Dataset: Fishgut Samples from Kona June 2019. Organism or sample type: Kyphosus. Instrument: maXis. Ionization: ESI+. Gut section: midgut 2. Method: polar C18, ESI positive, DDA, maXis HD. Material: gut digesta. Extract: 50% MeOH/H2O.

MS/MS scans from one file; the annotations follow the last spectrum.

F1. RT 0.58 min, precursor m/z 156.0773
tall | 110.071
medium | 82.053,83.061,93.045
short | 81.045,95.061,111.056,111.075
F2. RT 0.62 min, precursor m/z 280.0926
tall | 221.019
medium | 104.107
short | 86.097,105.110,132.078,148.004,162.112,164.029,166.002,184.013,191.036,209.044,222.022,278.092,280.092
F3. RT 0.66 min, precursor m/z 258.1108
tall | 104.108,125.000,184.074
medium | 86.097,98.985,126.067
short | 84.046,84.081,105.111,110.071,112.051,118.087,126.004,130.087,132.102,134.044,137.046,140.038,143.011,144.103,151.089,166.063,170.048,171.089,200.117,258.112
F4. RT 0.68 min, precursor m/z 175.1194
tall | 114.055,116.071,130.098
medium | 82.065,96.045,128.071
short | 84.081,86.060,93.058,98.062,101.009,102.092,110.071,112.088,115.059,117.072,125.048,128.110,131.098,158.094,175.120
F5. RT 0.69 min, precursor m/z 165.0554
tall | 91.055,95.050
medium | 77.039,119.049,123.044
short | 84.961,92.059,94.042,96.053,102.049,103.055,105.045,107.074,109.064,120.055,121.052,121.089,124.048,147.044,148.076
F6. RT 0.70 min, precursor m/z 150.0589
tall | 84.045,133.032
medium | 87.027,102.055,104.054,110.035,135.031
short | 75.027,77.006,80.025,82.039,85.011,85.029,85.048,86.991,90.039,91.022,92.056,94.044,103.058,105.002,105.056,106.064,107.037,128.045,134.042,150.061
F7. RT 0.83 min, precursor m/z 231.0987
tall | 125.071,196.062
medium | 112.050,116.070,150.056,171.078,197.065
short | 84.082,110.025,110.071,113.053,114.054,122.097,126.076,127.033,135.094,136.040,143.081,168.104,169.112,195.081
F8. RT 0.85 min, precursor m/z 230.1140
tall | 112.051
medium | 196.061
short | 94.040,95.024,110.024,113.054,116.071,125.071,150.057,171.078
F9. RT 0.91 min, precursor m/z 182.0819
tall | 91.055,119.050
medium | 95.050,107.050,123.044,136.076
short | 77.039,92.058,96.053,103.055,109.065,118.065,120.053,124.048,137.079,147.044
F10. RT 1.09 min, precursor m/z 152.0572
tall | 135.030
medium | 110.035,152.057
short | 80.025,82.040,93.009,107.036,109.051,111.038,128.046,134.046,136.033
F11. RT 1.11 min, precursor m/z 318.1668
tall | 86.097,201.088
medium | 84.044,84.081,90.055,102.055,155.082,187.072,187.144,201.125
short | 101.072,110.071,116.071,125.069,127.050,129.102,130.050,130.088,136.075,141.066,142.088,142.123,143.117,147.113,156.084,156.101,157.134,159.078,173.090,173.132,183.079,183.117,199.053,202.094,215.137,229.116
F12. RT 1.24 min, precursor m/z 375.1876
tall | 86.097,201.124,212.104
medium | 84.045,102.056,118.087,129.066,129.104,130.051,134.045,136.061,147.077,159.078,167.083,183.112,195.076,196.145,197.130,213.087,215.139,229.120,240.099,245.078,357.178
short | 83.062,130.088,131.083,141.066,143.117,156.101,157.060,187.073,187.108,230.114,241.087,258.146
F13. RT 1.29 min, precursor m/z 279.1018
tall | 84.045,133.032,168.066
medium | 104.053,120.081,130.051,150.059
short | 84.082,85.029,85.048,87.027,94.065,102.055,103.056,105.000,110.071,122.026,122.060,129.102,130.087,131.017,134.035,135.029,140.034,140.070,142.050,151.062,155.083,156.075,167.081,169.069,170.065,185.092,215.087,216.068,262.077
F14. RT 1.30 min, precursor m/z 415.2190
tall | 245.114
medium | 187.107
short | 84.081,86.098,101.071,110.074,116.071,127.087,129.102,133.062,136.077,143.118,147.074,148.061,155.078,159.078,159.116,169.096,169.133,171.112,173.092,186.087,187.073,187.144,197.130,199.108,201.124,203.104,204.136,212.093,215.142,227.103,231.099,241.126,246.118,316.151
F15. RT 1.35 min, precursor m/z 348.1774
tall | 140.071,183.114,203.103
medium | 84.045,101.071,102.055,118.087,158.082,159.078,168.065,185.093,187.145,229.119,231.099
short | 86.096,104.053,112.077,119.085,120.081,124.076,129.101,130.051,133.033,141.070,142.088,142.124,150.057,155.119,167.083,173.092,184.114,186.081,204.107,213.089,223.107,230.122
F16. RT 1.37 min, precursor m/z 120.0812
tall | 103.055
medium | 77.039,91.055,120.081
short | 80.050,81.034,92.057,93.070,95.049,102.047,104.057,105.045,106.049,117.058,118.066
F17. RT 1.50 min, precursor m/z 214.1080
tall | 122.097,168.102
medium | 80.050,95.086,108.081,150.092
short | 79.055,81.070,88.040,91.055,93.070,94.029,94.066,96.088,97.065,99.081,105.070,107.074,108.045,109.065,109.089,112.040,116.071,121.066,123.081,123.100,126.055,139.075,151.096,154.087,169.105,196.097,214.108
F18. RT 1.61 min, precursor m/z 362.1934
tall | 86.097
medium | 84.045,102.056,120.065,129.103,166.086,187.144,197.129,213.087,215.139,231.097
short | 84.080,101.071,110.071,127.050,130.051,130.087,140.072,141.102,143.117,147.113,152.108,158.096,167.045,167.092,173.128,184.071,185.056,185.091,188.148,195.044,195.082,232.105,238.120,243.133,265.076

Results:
F1 (156.0773): Putatively histidine (C6H9N3O2, [M+H]+): NC(Cc1c[nH]cn1)C(=O)O.
Assigned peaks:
- 81.045: C4H5N2+ (loss of C2H5NO2)
- 83.061: C4H7N2+ (loss of C2H3NO2)
- 93.045: C5H5N2+ (loss of CH5NO2)
- 95.061: C5H7N2+ (loss of CH3NO2)
- 110.071: C5H8N3+ histidine immonium
- 111.056: C5H7N2O+ (loss of CH3NO)
F2 (280.0926): Glycero-3-phosphocholine, C[N+](C)(C)CCOP(=O)([O-])OCC(O)CO; C8H20NO6P, [M+Na]+. No standard was run. Class: Glycerophospholipids. (p = 0.94).
Assigned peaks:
- 86.097: C5H12N+ (loss of C3H8NaO6P)
- 104.107: C5H14NO+ choline
- 221.019: C5H11NaO6P+ (loss of C3H9N)
- 280.092: C8H20NNaO6P+ (precursor)
Ranked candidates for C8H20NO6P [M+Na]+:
- 0.94 Glycero-3-phosphocholine, C[N+](C)(C)CCOP(=O)([O-])OCC(O)CO
- 0.06 none of these
F3 (258.1108): Formula C8H20NO6P, ion [M+H]+. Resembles Glycero-3-phosphocholine (C[N+](C)(C)CCOP(=O)([O-])OCC(O)CO) but not peak for peak; possibly an isomer. Class: Glycerophospholipids.
Assigned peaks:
- 86.097: C5H12N+ (loss of C3H9O6P)
- 98.985: H4O4P+ (loss of C8H17NO2)
- 104.108: C5H14NO+ (loss of C3H7O5P)
- 125.000: C2H6O4P+ (loss of C6H15NO2)
- 166.063: C5H13NO3P+ (loss of C3H8O3)
- 184.074: C5H15NO4P+ (loss of C3H6O2)
- 258.112: C8H21NO6P+ (precursor)
F4 (175.1194): Ion formula C6H15N4O2+; adduct and structure open.
Assigned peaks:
- 82.065: C5H8N+ (loss of CH7N3O2)
- 84.081: C5H10N+ (loss of CH5N3O2)
- 86.060: C4H8NO+ (loss of C2H7N3O)
- 96.045: C5H6NO+ (loss of CH9N3O)
- 102.092: C5H12NO+ (loss of CH3N3O)
- 112.088: C5H10N3+ (loss of CH5NO2)
- 114.055: C5H8NO2+ (loss of CH7N3)
- 116.071: C5H10NO2+ (loss of CH5N3)
- 130.098: C5H12N3O+ (loss of CH3NO)
- 175.120: C6H15N4O2+ (precursor)
F5 (165.0554): Ion formula C9H9O3+; adduct and structure open.
Assigned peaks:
- 77.039: C6H5+ (loss of C3H4O3)
- 91.055: C7H7+ (loss of C2H2O3)
- 95.050: C6H7O+ (loss of C3H2O2)
- 103.055: C8H7+ (loss of CH2O3)
- 119.049: C8H7O+ (loss of CH2O2)
- 123.044: C7H7O2+ (loss of C2H2O)
F6 (150.0589): Ion formula C5H12NO2S+; adduct and structure open. (p = 1.00).
Assigned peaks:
- 75.027: C3H7S+ (loss of C2H5NO2)
- 84.045: C4H6NO+ (loss of CH6OS)
- 85.011: C4H5S+ (loss of CH7NO2)
- 85.029: C4H5O2+ (loss of CH7NS)
- 87.027: C4H7S+ (loss of CH5NO2)
- 102.055: C4H8NO2+ (loss of CH4S)
- 104.054: C4H10NS+ (loss of CH2O2)
- 133.032: C5H9O2S+ (loss of NH3)
F7 (231.0987): C9H15N2O5+; most likely C9H14N2O5 as [M+H]+. No structure assigned. Class: Carboxylic acids and derivatives. (p = 0.97).
Assigned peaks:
- 84.082: C5H10N+ (loss of C4H5NO5)
- 114.054: C5H8NO2+ (loss of C4H7NO3)
- 116.070: C5H10NO2+ (loss of C4H5NO3)
- 122.097: C8H12N+ (loss of CH3NO5)
- 125.071: C6H9N2O+ (loss of C3H6O4)
- 136.040: C7H6NO2+ (loss of C2H9NO3)
- 143.081: C6H11N2O2+ (loss of C3H4O3)
- 150.056: C8H8NO2+ (loss of CH7NO3)
- 171.078: C7H11N2O3+ (loss of C2H4O2)
- 196.062: C9H10NO4+ (loss of H2O + NH3)
Ranked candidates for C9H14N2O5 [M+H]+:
- 0.27 Aspartyl-proline, NC(CC(=O)O)C(=O)N1CCCC1C(=O)O
- 0.73 none of these
F8 (230.1140): C9H16N3O4+; most likely C9H15N3O4 as [M+H]+. No structure assigned. Class: Carboxylic acids and derivatives.
Assigned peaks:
- 95.024: C4H3N2O+ (loss of C5H13NO3)
- 112.051: C4H6N3O+ (loss of C5H10O3)
- 116.071: C5H10NO2+ (loss of C4H6N2O2)
- 125.071: C6H9N2O+ (loss of C3H7NO3)
- 171.078: C7H11N2O3+ (loss of C2H5NO)
Ranked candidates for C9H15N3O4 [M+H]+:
- 0.52 asparagylproline, NC(=O)CC(N)C(=O)N1CCCC1C(=O)O
- 0.48 none of these
F9 (182.0819): Neutral formula C9H11NO3 ([M+H]+); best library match Tyrosine, SMILES NC(Cc1ccc(O)cc1)C(=O)O.
Assigned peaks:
- 77.039: C6H5+ phenyl
- 91.055: C7H7+ benzyl/tropylium
- 95.050: C6H7O+ (loss of C3H5NO2)
- 107.050: C7H7O+ hydroxybenzyl
- 109.065: C7H9O+ (loss of C2H3NO2)
- 119.050: C8H7O+ (loss of CH5NO2)
- 123.044: C7H7O2+ (loss of C2H5NO)
- 136.076: C8H10NO+ tyrosine immonium
- 147.044: C9H7O2+ (loss of H2O + NH3)
F10 (152.0572): Putatively guanine (C5H5N5O, [M+H]+): Nc1nc(=O)c2[nH]cnc2[nH]1 The spectrum does not separate it from Isoguanine (Nc1nc(=O)[nH]c2nc[nH]c12). Belongs to Organoheterocyclic compounds / Imidazopyrimidines.
Assigned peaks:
- 109.051: C4H5N4+ (loss of HNCO)
- 110.035: C4H4N3O+ (loss of CH2N2)
- 134.046: C5H4N5+ (loss of H2O)
- 135.030: C5H3N4O+ (loss of NH3)
- 152.057: C5H6N5O+ (precursor)
F11 (318.1668): C13H24N3O6+; most likely C13H23N3O6 as [M+H]+. No structure assigned. (p = 0.98).
Assigned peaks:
- 84.044: C4H6NO+
- 84.081: C5H10N+
- 86.097: C5H12N+
- 90.055: C3H8NO2+
- 101.072: C4H9N2O+
- 102.055: C4H8NO2+
- 110.071: C5H8N3+
- 116.071: C5H10NO2+
- 127.050: C5H7N2O2+ (loss of C8H17NO4)
- 129.102: C6H13N2O+ (loss of C7H11NO5)
- 130.050: C5H8NO3+ (loss of C8H16N2O3)
- 141.066: C6H9N2O2+ (loss of C7H15NO4)
- 142.123: C8H16NO+ (loss of C5H8N2O5)
- 147.113: C6H15N2O2+ (loss of C7H9NO4)
- 155.082: C7H11N2O2+ (loss of C6H13NO4)
- 157.134: C8H17N2O+ (loss of C5H7NO5)
- 159.078: C6H11N2O3+ (loss of C7H13NO3)
- 187.072: C7H11N2O4+ (loss of C6H13NO2)
- 187.144: C9H19N2O2+ (loss of C4H5NO4)
- 201.088: C8H13N2O4+ (loss of C5H11NO2)
- 201.125: C9H17N2O3+ (loss of C4H7NO3)
F12 (375.1876): Ion formula C15H27N4O7+; adduct and structure open. Another ion of the same compound would help confirm this.
Assigned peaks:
- 83.062: C4H7N2+
- 84.045: C4H6NO+
- 86.097: C5H12N+
- 102.056: C4H8NO2+
- 118.087: C5H12NO2+
- 129.066: C5H9N2O2+
- 130.051: C5H8NO3+
- 131.083: C5H11N2O2+
- 134.045: C4H8NO4+
- 136.061: C4H10NO4+
- 141.066: C6H9N2O2+
- 147.077: C5H11N2O3+
- 159.078: C6H11N2O3+
- 187.108: C8H15N2O3+ (loss of C7H12N2O4)
- 195.076: C9H11N2O3+ (loss of C6H16N2O4)
- 196.145: C10H18N3O+ (loss of C5H9NO6)
- 197.130: C10H17N2O2+ (loss of C5H10N2O5)
- 201.124: C9H17N2O3+ (loss of C6H10N2O4)
- 212.104: C9H14N3O3+ (loss of C6H13NO4)
- 213.087: C9H13N2O4+ (loss of C6H14N2O3)
- 215.139: C10H19N2O3+ (loss of C5H8N2O4)
- 229.120: C10H17N2O4+ (loss of C5H10N2O3)
- 230.114: C9H16N3O4+ (loss of C6H11NO3)
- 240.099: C10H14N3O4+ (loss of C5H13NO3)
- 241.087: C13H11N3O2+•
- 245.078: C9H13N2O6+ (loss of C6H14N2O)
- 258.146: C11H20N3O4+ (loss of C4H7NO3)
- 357.178: C15H25N4O6+ (loss of H2O)
F13 (279.1018): C10H18N2O5S, [M+H]+: gamma-Glutamylmethionine or an isomer (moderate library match). CSCCC(NC(=O)CCC(N)C(=O)O)C(=O)O.
Assigned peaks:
- 84.045: C4H6NO+ (loss of C6H13NO4S)
- 85.029: C4H5O2+ (loss of C6H14N2O3S)
- 87.027: C4H7S+ (loss of C6H12N2O5)
- 102.055: C4H8NO2+ (loss of C6H11NO3S)
- 104.053: C4H10NS+ (loss of C6H9NO5)
- 122.060: C7H8NO+ (loss of C3H11NO4S)
- 130.051: C5H8NO3+ (loss of C5H11NO2S)
- 131.017: C5H7O2S+ (loss of C5H12N2O3)
- 133.032: C5H9O2S+ (loss of C5H10N2O3)
- 150.059: C5H12NO2S+ (loss of C5H7NO3)
- 168.066: C8H10NO3+ (loss of C2H9NO2S)
- 170.065: C8H12NOS+ (loss of C2H7NO4)
- 262.077: C10H16NO5S+ (loss of NH3)
F14 (415.2190): C18H31N4O7+; most likely C18H30N4O7 as [M+H]+. No structure assigned. Class: Polypeptides. (p = 0.95).
Assigned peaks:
- 127.087: C6H11N2O+
- 129.102: C6H13N2O+
- 133.062: C4H9N2O3+
- 136.077: C8H10NO+
- 143.118: C7H15N2O+
- 148.061: C5H10NO4+
- 187.073: C7H11N2O4+
- 187.107: C8H15N2O3+
- 187.144: C9H19N2O2+
- 201.124: C9H17N2O3+
- 245.114: C10H17N2O5+ (loss of C8H14N2O2)
Ranked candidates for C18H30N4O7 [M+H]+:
- 0.15 CC(NC(=O)C(N)C(C)C)C(=O)N1CCCC1C(=O)NC(CCC(=O)O)C(=O)O (in silico)
- 0.85 none of these
F15 (348.1774): C14H26N3O7+; most likely C14H25N3O7 as [M+H]+. No structure assigned.
Assigned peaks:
- 84.045: C4H6NO+
- 86.096: C5H12N+
- 101.071: C4H9N2O+
- 102.055: C4H8NO2+
- 112.077: C6H10NO+
- 118.087: C5H12NO2+
- 119.085: C9H11+
- 120.081: C8H10N+
- 124.076: C7H10NO+
- 140.071: C7H10NO2+
- 141.070: C11H9+
- 142.088: C7H12NO2+
- 142.124: C8H16NO+
- 158.082: C7H12NO3+ (loss of C7H14N2O4)
- 167.083: C8H11N2O2+ (loss of C6H15NO5)
- 168.065: C8H10NO3+ (loss of C6H16N2O4)
- 173.092: C7H13N2O3+ (loss of C7H13NO4)
- 183.114: C9H15N2O2+ (loss of C5H11NO5)
- 185.093: C8H13N2O3+ (loss of C6H13NO4)
- 187.145: C9H19N2O2+ (loss of C5H7NO5)
- 203.103: C8H15N2O4+ (loss of C6H11NO3)
- 229.119: C10H17N2O4+ (loss of C4H9NO3)
- 231.099: C9H15N2O5+ (loss of C5H11NO2)
Ranked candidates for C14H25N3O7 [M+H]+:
- 0.46 Thr-Glu-Val, CC(C)C(NC(=O)C(CCC(=O)O)NC(=O)C(N)C(C)O)C(=O)O
- 0.04 Val-Glu-Thr, CC(C)C(N)C(=O)NC(CCC(=O)O)C(=O)NC(C(=O)O)C(C)O
- 0.50 none of these
F16 (120.0812): Ion formula C8H10N+; adduct and structure open. (p = 1.00).
Assigned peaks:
- 77.039: C6H5+ (loss of C2H5N)
- 91.055: C7H7+ (loss of CH3N)
- 93.070: C7H9+ (loss of HCN)
- 102.047: C8H6+•
- 103.055: C8H7+ (loss of NH3)
- 120.081: C8H10N+ (precursor)
F17 (214.1080): C10H15NO4, seen as [M+H]+. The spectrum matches kainic acid, C=C(C)C1CNC(C(=O)O)C1CC(=O)O (MSI level 2).
Assigned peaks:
- 79.055: C6H7+ (loss of C4H9NO4)
- 80.050: C5H6N+ (loss of C5H10O4)
- 81.070: C6H9+ (loss of C4H7NO4)
- 88.040: C3H6NO2+ (loss of C7H10O2)
- 93.070: C7H9+ (loss of C3H7NO4)
- 94.066: C6H8N+ (loss of C4H8O4)
- 95.086: C7H11+ (loss of C3H5NO4)
- 97.065: C6H9O+ (loss of C4H7NO3)
- 99.081: C6H11O+ (loss of C4H5NO3)
- 105.070: C8H9+ (loss of C2H7NO4)
- 108.045: C6H6NO+ (loss of C4H10O3)
- 108.081: C7H10N+ (loss of C3H6O4)
- 109.065: C7H9O+ (loss of C3H7NO3)
- 112.040: C5H6NO2+ (loss of C5H10O2)
- 121.066: C8H9O+ (loss of C2H7NO3)
- 122.097: C8H12N+ (loss of C2H4O4)
- 123.081: C8H11O+ (loss of C2H5NO3)
- 126.055: C6H8NO2+ (loss of C4H8O2)
- 139.075: C8H11O2+ (loss of C2H5NO2)
- 150.092: C9H12NO+ (loss of CH2O2 + H2O)
- 154.087: C8H12NO2+ (loss of C2H4O2)
- 168.102: C9H14NO2+ (loss of CH2O2)
- 196.097: C10H14NO3+ (loss of H2O)
- 214.108: C10H16NO4+ (precursor)
F18 (362.1934): C15H28N3O7+; most likely C15H27N3O7 as [M+H]+. No structure assigned.
Assigned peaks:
- 84.045: C4H6NO+
- 84.080: C5H10N+
- 86.097: C5H12N+
- 101.071: C4H9N2O+
- 102.056: C4H8NO2+
- 120.065: C4H10NO3+
- 127.050: C5H7N2O2+
- 129.103: C6H13N2O+
- 130.087: C6H12NO2+
- 140.072: C7H10NO2+
- 147.113: C6H15N2O2+
- 152.108: C9H14NO+
- 158.096: C11H12N+
- 166.086: C9H12NO2+ (loss of C6H16N2O5)
- 167.045: C7H7N2O3+ (loss of C8H21NO4)
- 173.128: C8H17N2O2+ (loss of C7H11NO5)
- 185.056: C7H9N2O4+ (loss of C8H19NO3)
- 187.144: C9H19N2O2+ (loss of C6H9NO5)
- 195.044: C13H7O2+ (loss of C2H21N3O5)
- 195.082: C14H11O+ (loss of CH17N3O6)
- 197.129: C10H17N2O2+ (loss of C5H11NO5)
- 213.087: C9H13N2O4+ (loss of C6H15NO3)
- 215.139: C10H19N2O3+ (loss of C5H9NO4)
- 231.097: C9H15N2O5+ (loss of C6H13NO2)
